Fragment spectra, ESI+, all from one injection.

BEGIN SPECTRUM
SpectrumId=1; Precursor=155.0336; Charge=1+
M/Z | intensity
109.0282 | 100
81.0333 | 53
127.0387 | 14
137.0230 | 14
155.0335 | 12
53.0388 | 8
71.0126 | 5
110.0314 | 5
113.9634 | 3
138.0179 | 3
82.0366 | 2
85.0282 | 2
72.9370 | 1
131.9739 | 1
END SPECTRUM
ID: The ion is C7H7O4+. Observed at 0.6 min.
Peak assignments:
- 155.0335 = precursor
- 137.0230 = C7H5O3+ (loss of H2O)
- 127.0387 = C6H7O3+ (loss of CO)
- 109.0282 = C6H5O2+ (loss of CH2O2)
- 81.0333 = C5H5O+ (loss of C2H2O3)
- 71.0126 = C3H3O2+ (loss of C4H4O2)
- 53.0388 = C4H5+ (loss of C3H2O4)

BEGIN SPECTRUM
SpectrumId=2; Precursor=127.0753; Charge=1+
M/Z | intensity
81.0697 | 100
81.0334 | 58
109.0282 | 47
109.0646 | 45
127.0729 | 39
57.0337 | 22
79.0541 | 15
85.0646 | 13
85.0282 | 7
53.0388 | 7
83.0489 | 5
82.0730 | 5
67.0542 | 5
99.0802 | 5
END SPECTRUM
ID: The ion is C7H11O2+. Observed at 0.6 min.
Peak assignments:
- 109.0646 = C7H9O+ (loss of H2O)
- 99.0802 = C6H11O+ (loss of CO)
- 85.0646 = C5H9O+ (loss of C2H2O)
- 85.0282 = C4H5O2+ (loss of C3H6)
- 83.0489 = C5H7O+ (loss of C2H4O)
- 81.0697 = C6H9+ (loss of CH2O2)
- 81.0334 = C5H5O+ (loss of C2H6O)
- 79.0541 = C6H7+ (loss of CH4O2)
- 67.0542 = C5H7+ (loss of C2H4O2)
- 57.0337 = C3H5O+ (loss of C4H6O)
- 53.0388 = C4H5+ (loss of C3H6O2)

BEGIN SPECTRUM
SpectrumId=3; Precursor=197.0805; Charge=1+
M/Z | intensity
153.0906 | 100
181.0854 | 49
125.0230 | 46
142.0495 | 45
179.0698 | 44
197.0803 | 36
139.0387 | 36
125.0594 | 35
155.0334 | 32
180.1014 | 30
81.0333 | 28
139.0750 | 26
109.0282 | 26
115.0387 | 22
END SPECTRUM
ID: The ion is C10H13O4+. Observed at 1.1 min.
Peak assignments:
- 197.0803 = precursor
- 179.0698 = C10H11O3+ (loss of H2O)
- 155.0334 = C7H7O4+ (loss of C3H6)
- 153.0906 = C9H13O2+ (loss of CO2)
- 139.0750 = C8H11O2+ (loss of C2H2O2)
- 139.0387 = C7H7O3+ (loss of C3H6O)
- 125.0594 = C7H9O2+ (loss of C3H4O2)
- 125.0230 = C6H5O3+ (loss of C4H8O)
- 115.0387 = C5H7O3+ (loss of C5H6O)
- 109.0282 = C6H5O2+ (loss of C4H8O2)
- 81.0333 = C5H5O+ (loss of C5H8O3)

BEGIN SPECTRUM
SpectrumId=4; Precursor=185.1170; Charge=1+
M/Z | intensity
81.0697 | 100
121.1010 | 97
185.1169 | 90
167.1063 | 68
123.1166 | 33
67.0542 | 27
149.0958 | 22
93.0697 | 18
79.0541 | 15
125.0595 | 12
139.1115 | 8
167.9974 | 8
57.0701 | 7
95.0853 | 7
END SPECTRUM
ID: C10H17O3+; most likely C10H16O3 as [M+H]+. No structure assigned. Observed at 0.9 min.
Peak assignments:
- 185.1169 = precursor
- 167.1063 = C10H15O2+ (loss of H2O)
- 149.0958 = C10H13O+ (loss of 2 H2O)
- 139.1115 = C9H15O+ (loss of CH2O2)
- 125.0595 = C7H9O2+ (loss of C3H8O)
- 123.1166 = C9H15+ (loss of CH2O3)
- 121.1010 = C9H13+ (loss of CH2O2 + H2O)
- 95.0853 = C7H11+ (loss of C3H6O3)
- 93.0697 = C7H9+ (loss of C3H8O3)
- 81.0697 = C6H9+ (loss of C4H8O3)
- 79.0541 = C6H7+ (loss of C4H10O3)
- 67.0542 = C5H7+ (loss of C5H10O3)
- 57.0701 = C4H9+ (loss of C6H8O3)

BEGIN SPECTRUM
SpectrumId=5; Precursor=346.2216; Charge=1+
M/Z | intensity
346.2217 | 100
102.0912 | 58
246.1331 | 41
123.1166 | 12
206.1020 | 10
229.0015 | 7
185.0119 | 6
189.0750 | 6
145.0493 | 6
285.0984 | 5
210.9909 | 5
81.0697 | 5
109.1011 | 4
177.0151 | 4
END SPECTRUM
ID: C17H32NO6+; most likely C17H31NO6 as [M+H]+. No structure assigned. Observed at 0.7 min.
Ranked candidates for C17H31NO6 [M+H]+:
- CC1(C)CC(O)CC(C)(C)N1CCOC(=O)CCC(=O)OCCO (in silico) 0.16
- COC(=O)CC(OCCN1C(C)(C)CC(O)CC1(C)C)C(=O)OC 0.03
- not listed 0.81
Peak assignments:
- 346.2217 = precursor
- 246.1331 = C11H20NO5+ (loss of C6H12O)
- 206.1020 = C8H16NO5+ (loss of C9H16O)
- 189.0750 = C8H13O5+ (loss of C9H19NO)
- 145.0493 = C6H9O4+
- 123.1166 = C9H15+
- 109.1011 = C8H13+
- 102.0912 = C5H12NO+
- 81.0697 = C6H9+

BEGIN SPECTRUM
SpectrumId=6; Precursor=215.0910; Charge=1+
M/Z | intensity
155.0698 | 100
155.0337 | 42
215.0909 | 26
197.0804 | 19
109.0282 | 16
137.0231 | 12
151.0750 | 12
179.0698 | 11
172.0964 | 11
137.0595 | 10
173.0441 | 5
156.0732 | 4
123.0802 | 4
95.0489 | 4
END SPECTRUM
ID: C10H15O5+; most likely C10H14O5 as [M+H]+. No structure assigned. Observed at 0.8 min.
Peak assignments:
- 215.0909 = precursor
- 197.0804 = C10H13O4+ (loss of H2O)
- 179.0698 = C10H11O3+ (loss of 2 H2O)
- 173.0441 = C7H9O5+ (loss of C3H6)
- 155.0698 = C8H11O3+ (loss of C2H4O2)
- 155.0337 = C7H7O4+ (loss of C3H8O)
- 151.0750 = C9H11O2+ (loss of CH2O2 + H2O)
- 137.0595 = C8H9O2+ (loss of C2H6O3)
- 137.0231 = C7H5O3+ (loss of C3H10O2)
- 109.0282 = C6H5O2+ (loss of C4H10O3)

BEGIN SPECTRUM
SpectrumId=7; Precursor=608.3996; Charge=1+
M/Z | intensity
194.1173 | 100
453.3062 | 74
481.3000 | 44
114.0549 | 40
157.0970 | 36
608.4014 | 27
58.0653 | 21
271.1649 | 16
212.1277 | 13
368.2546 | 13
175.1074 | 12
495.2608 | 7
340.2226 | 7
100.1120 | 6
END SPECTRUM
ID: C31H54N5O7+; most likely C31H53N5O7 as [M+H]+. No structure assigned. Likely class: Peptidomimetics. Observed at 1.0 min.
Ranked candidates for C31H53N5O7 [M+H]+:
- CCC(C)C1NC(=O)C2CCCN2C(=O)C(C(C)CC)OC(=O)CCNC(=O)C(C)N(C)C(=O)C(C(C)CC)N(C)C1=O 0.07
- CCC(C)C1N=C(O)C2CCCN2C(=O)C(CC(C)C)OC(=O)CCN=C(O)C(C)N(C)C(=O)C(C(C)CC)N(C)C1=O 0.06
- not listed 0.87
Peak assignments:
- 608.4014 = precursor
- 481.3000 = C24H41N4O6+ (loss of C7H13NO)
- 453.3062 = C23H41N4O5+ (loss of C8H13NO2)
- 368.2546 = C19H34N3O4+
- 340.2226 = C17H30N3O4+
- 271.1649 = C13H23N2O4+
- 212.1277 = C11H18NO3+
- 194.1173 = C11H16NO2+
- 175.1074 = C7H15N2O3+
- 157.0970 = C7H13N2O2+
- 114.0549 = C5H8NO2+
- 100.1120 = C6H14N+
- 58.0653 = C3H8N+

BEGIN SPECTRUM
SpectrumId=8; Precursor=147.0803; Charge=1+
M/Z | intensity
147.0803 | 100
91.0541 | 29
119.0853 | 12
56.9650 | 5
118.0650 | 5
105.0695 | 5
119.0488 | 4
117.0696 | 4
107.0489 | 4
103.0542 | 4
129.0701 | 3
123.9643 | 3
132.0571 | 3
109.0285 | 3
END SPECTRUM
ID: The ion is C10H11O+. Observed at 0.8 min.
Peak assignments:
- 147.0803 = precursor
- 129.0701 = C10H9+ (loss of H2O)
- 119.0853 = C9H11+ (loss of CO)
- 119.0488 = C8H7O+ (loss of C2H4)
- 117.0696 = C9H9+ (loss of CH2O)
- 107.0489 = C7H7O+ (loss of C3H4)
- 105.0695 = C8H9+ (loss of C2H2O)
- 103.0542 = C8H7+ (loss of C2H4O)
- 91.0541 = C7H7+ (loss of C3H4O)

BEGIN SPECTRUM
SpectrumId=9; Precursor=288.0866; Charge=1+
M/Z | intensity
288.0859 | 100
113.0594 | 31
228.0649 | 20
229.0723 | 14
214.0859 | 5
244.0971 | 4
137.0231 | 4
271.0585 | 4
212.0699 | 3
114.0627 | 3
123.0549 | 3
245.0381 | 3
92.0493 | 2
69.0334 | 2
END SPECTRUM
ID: The ion is C15H14NO5+. Observed at 0.4 min.
Peak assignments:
- 288.0859 = precursor
- 244.0971 = C14H14NO3+ (loss of CO2)
- 229.0723 = C13H11NO3+•
- 228.0649 = C13H10NO3+ (loss of C2H4O2)
- 214.0859 = C13H12NO2+ (loss of C2H2O3)
- 212.0699 = C13H10NO2+ (loss of C2H4O3)
- 137.0231 = C7H5O3+ (loss of C8H9NO2)
- 113.0594 = C6H9O2+ (loss of C9H5NO3)
- 92.0493 = C6H6N+ (loss of C9H8O5)
- 69.0334 = C4H5O+

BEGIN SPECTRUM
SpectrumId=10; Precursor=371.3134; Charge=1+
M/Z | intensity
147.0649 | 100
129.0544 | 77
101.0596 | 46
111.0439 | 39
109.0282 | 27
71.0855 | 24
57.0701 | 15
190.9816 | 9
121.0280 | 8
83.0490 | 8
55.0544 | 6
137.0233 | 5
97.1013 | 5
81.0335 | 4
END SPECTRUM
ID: Formula C22H42O4, ion [M+H]+. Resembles Di(2-ethylhexyl) adipate (CCCCC(CC)COC(=O)CCCCC(=O)OCC(CC)CCCC) but not peak for peak; possibly an isomer. Class: Lipids and lipid-like molecules / Fatty Acyls. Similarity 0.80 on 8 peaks. Observed at 0.7 min.
Peak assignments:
- 147.0649 = C6H11O4+
- 129.0544 = C6H9O3+
- 111.0439 = C6H7O2+
- 101.0596 = C5H9O2+
- 71.0855 = C5H11+
- 57.0701 = C4H9+
- 55.0544 = C4H7+

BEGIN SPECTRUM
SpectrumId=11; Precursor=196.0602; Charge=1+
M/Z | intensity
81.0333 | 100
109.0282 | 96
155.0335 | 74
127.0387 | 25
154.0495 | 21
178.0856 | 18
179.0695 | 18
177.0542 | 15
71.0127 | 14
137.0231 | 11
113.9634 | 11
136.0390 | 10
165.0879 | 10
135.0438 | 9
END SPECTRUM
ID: The ion is C9H10NO4+. Observed at 0.6 min.
Peak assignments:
- 155.0335 = C7H7O4+ (loss of C2H3N)
- 154.0495 = C7H8NO3+ (loss of C2H2O)
- 137.0231 = C7H5O3+ (loss of C2H5NO)
- 136.0390 = C7H6NO2+ (loss of C2H4O2)
- 135.0438 = C8H7O2+ (loss of CH3NO2)
- 127.0387 = C6H7O3+ (loss of C3H3NO)
- 109.0282 = C6H5O2+ (loss of C3H5NO2)
- 81.0333 = C5H5O+ (loss of C4H5NO3)
- 71.0127 = C3H3O2+ (loss of C6H7NO2)

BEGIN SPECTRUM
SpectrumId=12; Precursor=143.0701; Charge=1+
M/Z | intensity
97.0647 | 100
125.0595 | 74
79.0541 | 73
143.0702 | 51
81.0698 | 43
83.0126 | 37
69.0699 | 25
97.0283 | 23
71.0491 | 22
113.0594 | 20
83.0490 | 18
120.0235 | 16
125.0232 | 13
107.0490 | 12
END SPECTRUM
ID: C7H11O3+; most likely C7H10O3 as [M+H]+. No structure assigned. Observed at 0.7 min.
Peak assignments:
- 143.0702 = precursor
- 125.0595 = C7H9O2+ (loss of H2O)
- 113.0594 = C6H9O2+ (loss of CH2O)
- 107.0490 = C7H7O+ (loss of 2 H2O)
- 97.0647 = C6H9O+ (loss of CH2O2)
- 97.0283 = C5H5O2+ (loss of C2H6O)
- 83.0490 = C5H7O+ (loss of C2H4O2)
- 83.0126 = C4H3O2+ (loss of C3H8O)
- 81.0698 = C6H9+ (loss of CH2O3)
- 79.0541 = C6H7+ (loss of CH2O2 + H2O)
- 71.0491 = C4H7O+ (loss of C3H4O2)
- 69.0699 = C5H9+ (loss of C2H2O3)

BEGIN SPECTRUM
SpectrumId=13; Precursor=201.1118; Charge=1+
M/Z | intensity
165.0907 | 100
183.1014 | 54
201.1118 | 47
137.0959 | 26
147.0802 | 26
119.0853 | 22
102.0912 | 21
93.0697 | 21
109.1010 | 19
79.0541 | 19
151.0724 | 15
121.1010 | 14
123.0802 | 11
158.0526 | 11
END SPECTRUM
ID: The ion is C10H17O4+. Observed at 0.4 min.
Peak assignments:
- 201.1118 = precursor
- 183.1014 = C10H15O3+ (loss of H2O)
- 165.0907 = C10H13O2+ (loss of 2 H2O)
- 147.0802 = C10H11O+ (loss of 3 H2O)
- 137.0959 = C9H13O+ (loss of CH2O2 + H2O)
- 123.0802 = C8H11O+ (loss of C2H6O3)
- 121.1010 = C9H13+ (loss of CH4O4)
- 119.0853 = C9H11+ (loss of CH6O4)
- 109.1010 = C8H13+ (loss of C2H4O4)
- 93.0697 = C7H9+ (loss of C3H8O4)
- 79.0541 = C6H7+ (loss of C4H10O4)

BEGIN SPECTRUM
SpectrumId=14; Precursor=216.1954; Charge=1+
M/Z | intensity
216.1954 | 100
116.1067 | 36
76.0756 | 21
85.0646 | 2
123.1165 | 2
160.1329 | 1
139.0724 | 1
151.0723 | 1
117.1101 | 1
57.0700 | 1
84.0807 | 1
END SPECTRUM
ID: The ion is C12H26NO2+. Observed at 0.5 min.
Peak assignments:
- 216.1954 = precursor
- 123.1165 = C9H15+ (loss of C3H11NO2)
- 116.1067 = C6H14NO+ (loss of C6H12O)
- 85.0646 = C5H9O+ (loss of C7H17NO)
- 76.0756 = C3H10NO+ (loss of C9H16O)

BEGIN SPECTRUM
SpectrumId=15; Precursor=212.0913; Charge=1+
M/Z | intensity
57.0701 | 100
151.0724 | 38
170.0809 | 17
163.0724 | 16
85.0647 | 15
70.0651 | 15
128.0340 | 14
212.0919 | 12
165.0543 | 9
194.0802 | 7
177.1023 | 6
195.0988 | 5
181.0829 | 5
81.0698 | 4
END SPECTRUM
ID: The ion is C10H14NO4+. Observed at 0.7 min.
Peak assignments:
- 212.0919 = precursor
- 194.0802 = C10H12NO3+ (loss of H2O)
- 170.0809 = C8H12NO3+ (loss of C2H2O)
- 165.0543 = C9H9O3+ (loss of CH5NO)
- 128.0340 = C5H6NO3+ (loss of C5H8O)
- 85.0647 = C5H9O+ (loss of C5H5NO3)
- 70.0651 = C4H8N+ (loss of C6H6O4)
- 57.0701 = C4H9+ (loss of C6H5NO4)

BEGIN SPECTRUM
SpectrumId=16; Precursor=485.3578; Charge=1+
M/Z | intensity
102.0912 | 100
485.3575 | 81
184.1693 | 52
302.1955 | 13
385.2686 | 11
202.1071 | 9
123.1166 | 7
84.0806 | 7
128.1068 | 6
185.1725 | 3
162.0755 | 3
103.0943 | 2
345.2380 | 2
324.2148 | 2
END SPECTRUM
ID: C26H49N2O6+; most likely C26H48N2O6 as [M+H]+. No structure assigned. Likely class: Piperidines. Observed at 0.9 min.
Ranked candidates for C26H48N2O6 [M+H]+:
- CC1(C)CC(OC(=O)CCC(=O)OC2CC(C)(C)N(CCO)C(C)(C)C2)CC(C)(C)N1CCO 0.49
- CCON1C(C)(C)CC(OC(=O)CCC(=O)OC2CC(C)(C)N(OCC)C(C)(C)C2)CC1(C)C 0.05
- not listed 0.46
Peak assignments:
- 485.3575 = precursor
- 385.2686 = C20H37N2O5+ (loss of C6H12O)
- 302.1955 = C15H28NO5+ (loss of C11H21NO)
- 202.1071 = C9H16NO4+
- 184.1693 = C11H22NO+
- 128.1068 = C7H14NO+
- 123.1166 = C9H15+
- 102.0912 = C5H12NO+
- 84.0806 = C5H10N+

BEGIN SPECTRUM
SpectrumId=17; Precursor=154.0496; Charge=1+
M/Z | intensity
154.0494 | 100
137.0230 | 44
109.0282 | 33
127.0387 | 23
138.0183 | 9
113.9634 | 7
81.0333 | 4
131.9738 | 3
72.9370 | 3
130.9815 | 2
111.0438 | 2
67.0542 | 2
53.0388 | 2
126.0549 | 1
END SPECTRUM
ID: The ion is C7H8NO3+. May be an in-source fragment of scan 11. Observed at 0.5 min.
Peak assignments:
- 154.0494 = precursor
- 138.0183 = C6H4NO3+ (loss of CH4)
- 137.0230 = C7H5O3+ (loss of NH3)
- 127.0387 = C6H7O3+ (loss of HCN)
- 111.0438 = C6H7O2+ (loss of HNCO)
- 109.0282 = C6H5O2+ (loss of CH3NO)
- 81.0333 = C5H5O+ (loss of C2H3NO2)
- 67.0542 = C5H7+ (loss of C2HNO3)

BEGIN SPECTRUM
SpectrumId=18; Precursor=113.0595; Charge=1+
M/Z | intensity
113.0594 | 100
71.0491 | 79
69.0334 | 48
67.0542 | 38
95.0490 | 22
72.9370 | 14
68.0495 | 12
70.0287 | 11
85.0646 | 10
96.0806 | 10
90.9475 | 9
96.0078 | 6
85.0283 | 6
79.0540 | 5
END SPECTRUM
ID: The ion is C6H9O2+. Observed at 0.5 min.
Peak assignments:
- 113.0594 = precursor
- 95.0490 = C6H7O+ (loss of H2O)
- 85.0646 = C5H9O+ (loss of CO)
- 85.0283 = C4H5O2+ (loss of C2H4)
- 71.0491 = C4H7O+ (loss of C2H2O)
- 69.0334 = C4H5O+ (loss of C2H4O)
- 67.0542 = C5H7+ (loss of CH2O2)

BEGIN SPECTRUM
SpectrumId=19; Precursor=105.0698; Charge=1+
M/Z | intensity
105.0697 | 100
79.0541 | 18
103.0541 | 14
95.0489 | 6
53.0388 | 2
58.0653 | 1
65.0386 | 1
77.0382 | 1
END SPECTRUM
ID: The ion is C8H9+. Observed at 0.6 min.
Peak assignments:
- 105.0697 = precursor
- 79.0541 = C6H7+ (loss of C2H2)
- 65.0386 = C5H5+ (loss of C3H4)
- 53.0388 = C4H5+ (loss of C4H4)

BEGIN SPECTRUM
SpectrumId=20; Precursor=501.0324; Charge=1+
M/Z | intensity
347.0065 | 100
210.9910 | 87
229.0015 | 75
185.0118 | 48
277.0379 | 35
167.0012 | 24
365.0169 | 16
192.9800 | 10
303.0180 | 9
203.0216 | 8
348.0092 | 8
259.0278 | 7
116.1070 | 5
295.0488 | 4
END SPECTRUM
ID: No confident match or formula. Observed at 0.5 min.

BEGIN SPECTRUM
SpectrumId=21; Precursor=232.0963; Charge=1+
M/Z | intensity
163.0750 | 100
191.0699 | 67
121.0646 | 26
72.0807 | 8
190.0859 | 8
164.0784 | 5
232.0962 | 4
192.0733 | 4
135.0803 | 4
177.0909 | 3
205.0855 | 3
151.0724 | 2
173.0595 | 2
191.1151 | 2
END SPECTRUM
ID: The ion is C13H14NO3+. Observed at 1.1 min.
Peak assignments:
- 232.0962 = precursor
- 191.0699 = C11H11O3+ (loss of C2H3N)
- 190.0859 = C11H12NO2+ (loss of C2H2O)
- 163.0750 = C10H11O2+ (loss of C3H3NO)
- 121.0646 = C8H9O+ (loss of C5H5NO2)

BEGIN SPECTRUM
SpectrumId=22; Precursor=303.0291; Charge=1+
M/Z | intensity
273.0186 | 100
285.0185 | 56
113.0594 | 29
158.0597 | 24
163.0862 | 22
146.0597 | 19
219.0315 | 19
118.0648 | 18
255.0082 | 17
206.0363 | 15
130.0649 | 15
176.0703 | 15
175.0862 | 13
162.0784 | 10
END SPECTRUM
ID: C12H13Cl2N2O3+; most likely C12H12Cl2N2O3 as [M+H]+. No structure assigned. Observed at 1.1 min.
Peak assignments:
- 285.0185 = C12H11Cl2N2O2+ (loss of H2O)
- 273.0186 = C11H11Cl2N2O2+ (loss of CH2O)
- 255.0082 = C11H9Cl2N2O+ (loss of CH4O2)
- 219.0315 = C11H8ClN2O+ (loss of CH5ClO2)
- 206.0363 = C11H9ClNO+ (loss of CH4ClNO2)
- 176.0703 = C10H10NO2+ (loss of C2H3Cl2NO)
- 175.0862 = C10H11N2O+ (loss of C2H2Cl2O2)
- 163.0862 = C9H11N2O+ (loss of C3H2Cl2O2)
- 162.0784 = C9H10N2O+•
- 158.0597 = C10H8NO+ (loss of C2H5Cl2NO2)
- 146.0597 = C9H8NO+ (loss of C3H5Cl2NO2)
- 130.0649 = C9H8N+ (loss of C3H5Cl2NO3)
- 118.0648 = C8H8N+ (loss of C4H5Cl2NO3)
- 113.0594 = C6H9O2+ (loss of C6H4Cl2N2O)

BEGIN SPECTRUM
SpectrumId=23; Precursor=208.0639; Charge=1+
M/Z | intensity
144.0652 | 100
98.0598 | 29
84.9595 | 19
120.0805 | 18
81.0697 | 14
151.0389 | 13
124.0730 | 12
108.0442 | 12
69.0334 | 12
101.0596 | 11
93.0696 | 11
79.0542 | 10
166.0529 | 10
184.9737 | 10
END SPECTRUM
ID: C7H14NO4S+; most likely C7H13NO4S as [M+H]+. No structure assigned. Likely class: Carboxylic acids and derivatives. Observed at 0.4 min.
Ranked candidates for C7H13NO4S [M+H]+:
- N-Acetylmethionine sulfoxide, CC(=O)NC(CCS(C)=O)C(=O)O 0.46
- not listed 0.54
Peak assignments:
- 166.0529 = C5H12NO3S+ (loss of C2H2O)
- 144.0652 = C6H10NO3+ (loss of CH4OS)
- 108.0442 = C6H6NO+ (loss of CH8O3S)
- 101.0596 = C5H9O2+ (loss of C2H5NO2S)
- 98.0598 = C5H8NO+ (loss of C2H6O3S)
- 93.0696 = C7H9+ (loss of H5NO4S)
- 81.0697 = C6H9+ (loss of CH5NO4S)
- 79.0542 = C6H7+ (loss of CH7NO4S)
- 69.0334 = C4H5O+ (loss of C3H9NO3S)

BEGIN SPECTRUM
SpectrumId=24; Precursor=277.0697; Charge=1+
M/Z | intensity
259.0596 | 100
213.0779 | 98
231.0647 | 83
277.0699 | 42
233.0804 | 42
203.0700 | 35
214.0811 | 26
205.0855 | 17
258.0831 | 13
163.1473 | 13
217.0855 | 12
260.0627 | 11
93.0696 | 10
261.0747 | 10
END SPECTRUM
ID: C14H13O6+; most likely C14H12O6 as [M+H]+. No structure assigned. Observed at 0.4 min.
Peak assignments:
- 277.0699 = precursor
- 259.0596 = C14H11O5+ (loss of H2O)
- 233.0804 = C13H13O4+ (loss of CO2)
- 231.0647 = C13H11O4+ (loss of CH2O2)
- 205.0855 = C12H13O3+ (loss of C2O3)
- 203.0700 = C12H11O3+ (loss of C2H2O3)
- 93.0696 = C7H9+ (loss of C7H4O6)

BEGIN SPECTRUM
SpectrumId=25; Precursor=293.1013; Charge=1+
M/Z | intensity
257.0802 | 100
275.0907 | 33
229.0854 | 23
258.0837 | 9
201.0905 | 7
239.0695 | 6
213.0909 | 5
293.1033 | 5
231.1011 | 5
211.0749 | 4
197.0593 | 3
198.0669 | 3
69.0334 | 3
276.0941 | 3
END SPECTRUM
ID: Putatively Altenuene (C15H16O6, [M+H]+): O=C1OC2(C)CC(O)C(O)C=C2c2cc(OC)cc(O)c21. Belongs to Benzopyrans. Observed at 0.4 min.
Peak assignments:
- 293.1033 = precursor
- 275.0907 = C15H15O5+ (loss of H2O)
- 257.0802 = C15H13O4+ (loss of 2 H2O)
- 239.0695 = C15H11O3+ (loss of 3 H2O)
- 231.1011 = C14H15O3+ (loss of CH2O3)
- 229.0854 = C14H13O3+ (loss of CH2O2 + H2O)
- 213.0909 = C14H13O2+ (loss of CH4O4)
- 211.0749 = C14H11O2+ (loss of CH6O4)
- 201.0905 = C13H13O2+ (loss of C2H4O4)
- 197.0593 = C13H9O2+ (loss of C2H8O4)
- 69.0334 = C4H5O+

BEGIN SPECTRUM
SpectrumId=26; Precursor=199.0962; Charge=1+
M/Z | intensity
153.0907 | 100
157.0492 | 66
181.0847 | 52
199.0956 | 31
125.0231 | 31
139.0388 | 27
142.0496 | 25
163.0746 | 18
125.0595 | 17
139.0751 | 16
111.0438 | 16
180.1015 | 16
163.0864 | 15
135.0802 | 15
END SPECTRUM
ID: C10H15O4+; most likely C10H14O4 as [M+H]+. No structure assigned. Observed at 0.5 min.
Peak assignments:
- 199.0956 = precursor
- 181.0847 = C10H13O3+ (loss of H2O)
- 163.0746 = C10H11O2+ (loss of 2 H2O)
- 157.0492 = C7H9O4+ (loss of C3H6)
- 153.0907 = C9H13O2+ (loss of CH2O2)
- 139.0751 = C8H11O2+ (loss of C2H4O2)
- 139.0388 = C7H7O3+ (loss of C3H8O)
- 135.0802 = C9H11O+ (loss of CH2O2 + H2O)
- 125.0595 = C7H9O2+ (loss of C3H6O2)
- 125.0231 = C6H5O3+ (loss of C4H10O)
- 111.0438 = C6H7O2+ (loss of C4H8O2)

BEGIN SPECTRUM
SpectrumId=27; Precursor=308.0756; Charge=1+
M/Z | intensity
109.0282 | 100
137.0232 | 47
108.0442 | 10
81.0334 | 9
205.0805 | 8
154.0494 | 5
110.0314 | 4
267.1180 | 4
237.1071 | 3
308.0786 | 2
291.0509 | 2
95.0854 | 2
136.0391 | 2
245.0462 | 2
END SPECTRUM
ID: The ion is C14H14NO7+. Observed at 0.8 min.
Peak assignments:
- 308.0786 = precursor
- 154.0494 = C7H8NO3+ (loss of C7H6O4)
- 137.0232 = C7H5O3+ (loss of C7H9NO4)
- 109.0282 = C6H5O2+ (loss of C8H9NO5)
- 108.0442 = C6H6NO+
- 81.0334 = C5H5O+

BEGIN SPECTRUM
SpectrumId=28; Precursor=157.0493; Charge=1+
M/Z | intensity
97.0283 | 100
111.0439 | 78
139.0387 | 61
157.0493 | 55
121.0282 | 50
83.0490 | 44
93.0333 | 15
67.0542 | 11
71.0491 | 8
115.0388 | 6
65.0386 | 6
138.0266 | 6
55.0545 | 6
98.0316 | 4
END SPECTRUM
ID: The ion is C7H9O4+. May be an in-source fragment of scan 26. Observed at 0.5 min.
Peak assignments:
- 157.0493 = precursor
- 139.0387 = C7H7O3+ (loss of H2O)
- 121.0282 = C7H5O2+ (loss of 2 H2O)
- 115.0388 = C5H7O3+ (loss of C2H2O)
- 111.0439 = C6H7O2+ (loss of CH2O2)
- 97.0283 = C5H5O2+ (loss of C2H4O2)
- 93.0333 = C6H5O+ (loss of CH2O2 + H2O)
- 83.0490 = C5H7O+ (loss of C2H2O3)
- 71.0491 = C4H7O+ (loss of C3H2O3)
- 67.0542 = C5H7+ (loss of C2H2O4)
- 65.0386 = C5H5+ (loss of C2H4O4)
- 55.0545 = C4H7+ (loss of C3H2O4)

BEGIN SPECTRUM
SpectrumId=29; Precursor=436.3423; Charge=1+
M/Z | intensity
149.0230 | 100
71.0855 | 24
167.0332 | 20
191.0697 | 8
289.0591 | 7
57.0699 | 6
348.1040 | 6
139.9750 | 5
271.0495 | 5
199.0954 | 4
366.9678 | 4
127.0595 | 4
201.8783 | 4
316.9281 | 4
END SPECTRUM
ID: C26H46NO4+; most likely C26H42O4 as [M+NH4]+. No structure assigned. Likely class: Benzene and substituted derivatives. Observed at 1.0 min.
Ranked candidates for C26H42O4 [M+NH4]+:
- Dinonyl phthalate, CCCCCCCCCOC(=O)c1ccccc1C(=O)OCCCCCCCCC 0.11
- Octyl decyl phthalate, CCCCCCCCCCOC(=O)c1ccccc1C(=O)OCCCCCCCC 0.05
- 1-O-heptyl 2-O-undecyl benzene-1,2-dicarboxylate, CCCCCCCCCCCOC(=O)c1ccccc1C(=O)OCCCCCCC 0.04
- bis(2-ethylheptyl) benzene-1,2-dicarboxylate, CCCCCC(CC)COC(=O)c1ccccc1C(=O)OCC(CC)CCCCC 0.03
- not listed 0.77
Peak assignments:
- 199.0954 = C10H15O4+
- 191.0697 = C11H11O3+
- 167.0332 = C8H7O4+
- 149.0230 = C8H5O3+
- 71.0855 = C5H11+
- 57.0699 = C4H9+

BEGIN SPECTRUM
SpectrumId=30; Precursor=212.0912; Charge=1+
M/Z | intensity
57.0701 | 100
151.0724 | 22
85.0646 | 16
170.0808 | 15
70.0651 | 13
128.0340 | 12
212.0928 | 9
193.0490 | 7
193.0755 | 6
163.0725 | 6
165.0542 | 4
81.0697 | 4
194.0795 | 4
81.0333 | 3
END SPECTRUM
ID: The ion is C10H14NO4+. Observed at 1.0 min.
Peak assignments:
- 212.0928 = precursor
- 170.0808 = C8H12NO3+ (loss of C2H2O)
- 165.0542 = C9H9O3+ (loss of CH5NO)
- 128.0340 = C5H6NO3+ (loss of C5H8O)
- 85.0646 = C5H9O+ (loss of C5H5NO3)
- 81.0697 = C6H9+ (loss of C4H5NO4)
- 70.0651 = C4H8N+ (loss of C6H6O4)
- 57.0701 = C4H9+ (loss of C6H5NO4)

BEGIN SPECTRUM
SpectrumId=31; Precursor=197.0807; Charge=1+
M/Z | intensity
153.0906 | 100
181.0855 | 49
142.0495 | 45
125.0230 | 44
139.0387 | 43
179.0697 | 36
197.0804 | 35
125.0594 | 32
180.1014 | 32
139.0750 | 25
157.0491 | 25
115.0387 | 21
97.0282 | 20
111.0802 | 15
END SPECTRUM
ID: The ion is C10H13O4+. Observed at 0.5 min.
Peak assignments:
- 197.0804 = precursor
- 179.0697 = C10H11O3+ (loss of H2O)
- 157.0491 = C7H9O4+ (loss of C3H4)
- 153.0906 = C9H13O2+ (loss of CO2)
- 139.0750 = C8H11O2+ (loss of C2H2O2)
- 139.0387 = C7H7O3+ (loss of C3H6O)
- 125.0594 = C7H9O2+ (loss of C3H4O2)
- 125.0230 = C6H5O3+ (loss of C4H8O)
- 115.0387 = C5H7O3+ (loss of C5H6O)
- 111.0802 = C7H11O+ (loss of C3H2O3)
- 97.0282 = C5H5O2+ (loss of C5H8O2)

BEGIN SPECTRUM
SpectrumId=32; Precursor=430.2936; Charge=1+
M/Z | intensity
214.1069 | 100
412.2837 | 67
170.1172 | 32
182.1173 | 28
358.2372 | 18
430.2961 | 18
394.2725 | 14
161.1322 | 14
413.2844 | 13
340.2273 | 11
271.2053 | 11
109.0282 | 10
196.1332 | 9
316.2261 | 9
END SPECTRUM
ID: [M+H]+ of C26H39NO4; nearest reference CCC(C)c1c(O)c(C(=O)C2C3C(C)CC(C)CC3C=CC2C2(C)OC2C)c(O)n1C, or a close isomer. Observed at 0.7 min.
Peak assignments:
- 430.2961 = precursor
- 412.2837 = C26H38NO3+ (loss of H2O)
- 394.2725 = C26H36NO2+ (loss of 2 H2O)
- 358.2372 = C22H32NO3+ (loss of C4H8O)
- 340.2273 = C22H30NO2+ (loss of C4H10O2)
- 316.2261 = C20H30NO2+ (loss of C6H10O2)
- 214.1069 = C10H16NO4+
- 196.1332 = C11H18NO2+
- 182.1173 = C10H16NO2+
- 170.1172 = C9H16NO2+
- 161.1322 = C12H17+

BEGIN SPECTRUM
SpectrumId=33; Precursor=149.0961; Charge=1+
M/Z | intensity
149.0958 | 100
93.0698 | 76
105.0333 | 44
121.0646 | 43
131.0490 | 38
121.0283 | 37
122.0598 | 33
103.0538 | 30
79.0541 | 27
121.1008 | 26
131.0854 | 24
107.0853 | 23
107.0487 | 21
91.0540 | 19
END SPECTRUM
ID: The ion is C10H13O+. Observed at 1.0 min.
Peak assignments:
- 149.0958 = precursor
- 131.0854 = C10H11+ (loss of H2O)
- 121.1008 = C9H13+ (loss of CO)
- 121.0646 = C8H9O+ (loss of C2H4)
- 107.0853 = C8H11+ (loss of C2H2O)
- 107.0487 = C7H7O+ (loss of C3H6)
- 105.0333 = C7H5O+ (loss of C3H8)
- 103.0538 = C8H7+ (loss of C2H6O)
- 93.0698 = C7H9+ (loss of C3H4O)
- 91.0540 = C7H7+ (loss of C3H6O)
- 79.0541 = C6H7+ (loss of C4H6O)

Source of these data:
Organism or sample type: Alternaria
Instrument: Q Exactive
Sample: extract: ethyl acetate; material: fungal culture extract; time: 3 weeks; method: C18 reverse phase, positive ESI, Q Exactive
Title: Chemical and Genetic Fungal Diversity
Repository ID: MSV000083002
